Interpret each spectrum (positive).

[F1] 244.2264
'44.0492','29' / '56.0487','48' C3H6N+ / '58.0641','34' C3H8N+ / '59.0482','34' C3H7O+ / '69.0700','35' C5H9+ / '70.0645','23' / '71.0855','69' C5H11+ / '74.0597','99' C3H8NO+ / '112.1114','105' C7H14N+ / '114.0916','61' C6H12NO+ / '126.1264','32' / '128.1433','46' C8H18N+ / '154.1587','206' C10H20N+ / '168.1746','113' C11H22N+ / '169.1830','105' / '186.1848','832' C11H24NO+ / '226.2165','708' C14H28NO+ / '244.2270','1000' precursor
-> C14H30NO2+; most likely C14H29NO2 as [M+H]+. No structure assigned. (p = 0.95). Retention 4.1 min.

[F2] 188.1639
'41.0382','255' C3H5+ / '42.0410','119' / '43.0537','1000' C3H7+ / '44.0476','81' / '44.0569','140' / '55.0538','200' C4H7+ / '56.9651','28' / '57.0496','68' / '57.0696','427' C4H9+ / '58.0288','125' C2H4NO+ / '58.0660','25' / '74.9325','46' / '76.9275','39' / '79.0518','35' / '80.9996','115' / '123.9962','48'
-> C10H22NO2+; most likely C10H21NO2 as [M+H]+. No structure assigned. (p = 0.94). Retention 4.0 min.

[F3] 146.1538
'41.0383','264' C3H5+ / '43.0535','1000' C3H7+ / '57.0697','651' C4H9+ / '64.9782','22' / '71.0860','90' C5H11+
-> Composition C8H20NO+; not identified further. Likely class: Organonitrogen compounds. (p = 1.00). Retention 4.1 min.

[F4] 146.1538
'41.0384','1000' C3H5+ / '42.0326','40' / '43.0157','21' / '43.0534','958' C3H7+ / '47.0115','25' / '55.0539','36' / '57.0696','121' C4H9+ / '62.9827','67' / '64.9779','45'
-> Composition C8H20NO+; not identified further. (p = 1.00). Retention 4.1 min.

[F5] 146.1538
'41.0382','394' C3H5+ / '43.0536','1000' C3H7+ / '57.0698','743' C4H9+ / '71.0858','92' C5H11+ / '106.0047','29'
-> Composition C8H20NO+; not identified further. (p = 1.00). Retention 4.1 min.

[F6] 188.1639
'41.0378','119' C3H5+ / '43.0536','854' C3H7+ / '44.0493','137' C2H6N+ / '44.0567','54' / '48.0431','98' / '57.0698','1000' C4H9+ / '58.0287','79' C2H4NO+ / '58.0735','35' / '69.0697','36' / '71.0852','352' C5H11+ / '72.0892','83' / '76.0390','233' C2H6NO2+ / '96.9615','44' / '112.9726','44' / '115.9566','40' / '128.1405','34' / '130.1594','145' C8H20N+ / '188.1622','104' precursor
-> C10H22NO2+; most likely C10H21NO2 as [M+H]+. No structure assigned. (p = 0.97). Retention 4.0 min.
Possible structures for C10H21NO2 [M+H]+ (probability): 2-hydroxy-N-octylacetamide, CCCCCCCCNC(=O)CO, p=39%; something else, p=61%

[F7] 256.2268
'43.0535','5' / '55.0541','18' C4H7+ / '69.0698','5' / '70.0649','7' C4H8N+ / '84.0804','8' C5H10N+ / '98.0603','62' C5H8NO+ / '99.0438','6' / '112.0752','158' C6H10NO+ / '158.1181','7' C8H16NO2+ / '168.1740','17' C11H22N+ / '182.1906','72' C12H24N+ / '210.1851','170' C13H24NO+ / '228.1956','7' C13H26NO2+ / '256.2279','1000' precursor
-> C15H30NO2+; most likely C15H29NO2 as [M+H]+. No structure assigned. (p = 0.99). Retention 4.0 min.
Possible structures for C15H29NO2 [M+H]+ (probability): CCCCCCCCNC(=CC(=O)OCC)CC (in silico), p=7%; CCCCCCCCNC(C)=C(C)C(=O)OCC (in silico), p=3%; something else, p=90%

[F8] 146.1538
'41.0384','82' C3H5+ / '43.0534','512' C3H7+ / '57.0698','1000' C4H9+ / '71.0855','689' C5H11+ / '146.1542','331' precursor
-> Composition C8H20NO+; not identified further. Likely class: Organonitrogen compounds. (p = 1.00). Retention 4.1 min.

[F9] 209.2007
'41.0375','238' C3H5+ / '42.0320','21' / '43.0535','158' C3H7+ / '56.0482','107' / '57.0696','252' C4H9+ / '69.0466','59' / '77.0387','72' C6H5+ / '81.9605','46' / '83.0602','103' C4H7N2+ / '97.0375','236' / '97.0761','1000' C5H9N2+ / '111.0548','117' / '155.0174','57'
-> C13H25N2+; most likely C13H24N2 as [M+H]+. No structure assigned. (p = 0.97). Retention 4.1 min.

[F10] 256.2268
'43.0536','7' C3H7+ / '55.0540','15' C4H7+ / '57.0697','9' C4H9+ / '71.0861','6' / '84.0803','11' C5H10N+ / '98.0600','61' C5H8NO+ / '99.0439','21' C5H7O2+ / '112.0752','148' C6H10NO+ / '127.0750','9' C7H11O2+ / '128.1443','8' C8H18N+ / '168.1741','18' C11H22N+ / '182.1906','63' C12H24N+ / '210.1849','162' C13H24NO+ / '228.1956','10' C13H26NO2+ / '256.2280','1000' precursor
-> C15H30NO2+; most likely C15H29NO2 as [M+H]+. No structure assigned. (p = 0.99). Retention 4.1 min.
Possible structures for C15H29NO2 [M+H]+ (probability): CCCCCCCCNC(=CC(=O)OCC)CC (in silico), p=7%; CCCCCCCCNC(C)=C(C)C(=O)OCC (in silico), p=3%; something else, p=90%

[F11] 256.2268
'55.0541','12' C4H7+ / '57.0697','8' C4H9+ / '70.0647','6' / '71.0854','6' / '84.0802','8' C5H10N+ / '98.0603','63' C5H8NO+ / '99.0432','6' / '112.0755','146' C6H10NO+ / '168.1742','18' C11H22N+ / '182.1910','83' C12H24N+ / '210.1855','189' C13H24NO+ / '228.1955','9' C13H26NO2+ / '256.2281','1000' precursor
-> C15H30NO2+; most likely C15H29NO2 as [M+H]+. No structure assigned. (p = 0.99). Retention 4.1 min.
Possible structures for C15H29NO2 [M+H]+ (probability): CCCCCCCCNC(=CC(=O)OCC)CC (in silico), p=7%; CCCCCCCCNC(C)=C(C)C(=O)OCC (in silico), p=3%; something else, p=90%

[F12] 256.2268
'41.0385','354' C3H5+ / '42.0333','58' C2H4N+ / '43.0172','20' / '43.0536','899' C3H7+ / '53.0384','53' C4H5+ / '55.0541','1000' C4H7+ / '57.0697','373' C4H9+ / '67.0540','34' / '69.0697','26' / '70.0647','440' C4H8N+ / '71.0488','23' / '71.0858','22' / '81.0337','48' C5H5O+ / '82.0651','32' / '83.0494','75' C5H7O+ / '84.0803','155' C5H10N+ / '98.0602','158' C5H8NO+ / '99.0439','34'
-> C15H30NO2+; most likely C15H29NO2 as [M+H]+. No structure assigned. (p = 0.97). Retention 4.1 min.

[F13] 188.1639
'43.0535','58' C3H7+ / '55.0535','13' C4H7+ / '57.0698','98' C4H9+ / '67.0560','7' / '69.0695','26' C5H9+ / '71.0856','94' C5H11+ / '72.0888','17' / '76.0391','144' C2H6NO2+ / '98.9936','9' / '111.1148','9' / '128.1433','33' C8H18N+ / '130.1593','175' C8H20N+ / '137.0499','16' / '146.1529','21' C8H20NO+ / '146.9331','16' / '147.1575','59' / '161.0652','9' / '188.1639','1000' precursor
-> C10H22NO2+; most likely C10H21NO2 as [M+H]+. No structure assigned. (p = 0.98). Retention 4.0 min.
Possible structures for C10H21NO2 [M+H]+ (probability): 2-hydroxy-N-octylacetamide, CCCCCCCCNC(=O)CO, p=39%; something else, p=61%

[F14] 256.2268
'41.0383','22' / '43.0536','159' C3H7+ / '55.0541','435' C4H7+ / '57.0698','185' C4H9+ / '69.0699','41' C5H9+ / '70.0647','153' C4H8N+ / '71.0856','95' C5H11+ / '83.0488','21' / '84.0804','158' C5H10N+ / '98.0604','821' C5H8NO+ / '99.0440','143' C5H7O2+ / '112.0755','1000' C6H10NO+ / '182.1909','672' C12H24N+ / '210.1854','213' C13H24NO+ / '228.1959','27' / '256.2278','161' precursor
-> C15H30NO2+; most likely C15H29NO2 as [M+H]+. No structure assigned. Likely class: Fatty Acyls. (p = 0.98). Retention 4.1 min.

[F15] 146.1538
'41.0384','61' C3H5+ / '43.0535','511' C3H7+ / '57.0698','1000' C4H9+ / '71.0855','593' C5H11+ / '146.1543','358' precursor
-> Composition C8H20NO+; not identified further. Likely class: Organonitrogen compounds. (p = 1.00). Retention 4.1 min.

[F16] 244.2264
'41.0385','126' C3H5+ / '43.0535','203' C3H7+ / '56.0488','230' C3H6N+ / '57.0697','511' C4H9+ / '59.0481','448' C3H7O+ / '69.0698','168' C5H9+ / '70.0647','165' C4H8N+ / '71.0723','339' / '71.0850','273' C5H11+ / '74.0601','717' C3H8NO+ / '84.0810','310' C5H10N+ / '97.0880','142' / '112.1117','483' C7H14N+ / '114.0913','448' C6H12NO+ / '154.1585','1000' C10H20N+ / '186.1854','522' C11H24NO+ / '194.1898','126' C13H24N+ / '226.2164','590' C14H28NO+
-> C14H30NO2+; most likely C14H29NO2 as [M+H]+. No structure assigned. (p = 0.95). Retention 4.1 min.

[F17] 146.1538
'41.0384','31' / '43.0536','443' C3H7+ / '57.0698','1000' C4H9+ / '71.0856','633' C5H11+ / '146.1542','306' precursor
-> Composition C8H20NO+; not identified further. Likely class: Organonitrogen compounds. (p = 1.00). Retention 4.0 min.

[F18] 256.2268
'41.0384','401' C3H5+ / '42.0334','68' C2H4N+ / '43.0173','35' / '43.0537','936' C3H7+ / '53.0385','82' C4H5+ / '55.0541','1000' C4H7+ / '57.0698','389' C4H9+ / '69.0699','44' C5H9+ / '70.0648','468' C4H8N+ / '71.0487','30' / '71.0854','49' C5H11+ / '81.0336','35' / '82.0644','39' / '83.0496','76' C5H7O+ / '84.0804','193' C5H10N+ / '98.0602','192' C5H8NO+ / '99.0436','31' / '112.0758','43' C6H10NO+
-> C15H30NO2+; most likely C15H29NO2 as [M+H]+. No structure assigned. (p = 0.97). Retention 4.1 min.

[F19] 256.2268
'41.0384','344' C3H5+ / '42.0331','67' C2H4N+ / '43.0171','28' / '43.0536','1000' C3H7+ / '53.0380','93' C4H5+ / '55.0540','972' C4H7+ / '57.0697','441' C4H9+ / '67.0541','29' / '69.0698','22' / '70.0647','429' C4H8N+ / '71.0486','40' C4H7O+ / '81.0334','39' / '82.0642','37' / '83.0491','75' C5H7O+ / '84.0802','159' C5H10N+ / '98.0603','202' C5H8NO+ / '99.0445','37' / '112.0754','39'
-> C15H30NO2+; most likely C15H29NO2 as [M+H]+. No structure assigned. (p = 0.97). Retention 4.0 min.

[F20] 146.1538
'41.0383','235' C3H5+ / '43.0536','1000' C3H7+ / '55.0539','21' / '57.0697','797' C4H9+ / '71.0851','118' C5H11+ / '106.0046','24'
-> Composition C8H20NO+; not identified further. (p = 1.00). Retention 4.0 min.

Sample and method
Acquired on: 6540 Q-TOF LC/MS
Sample metadata: run type: blank
Title: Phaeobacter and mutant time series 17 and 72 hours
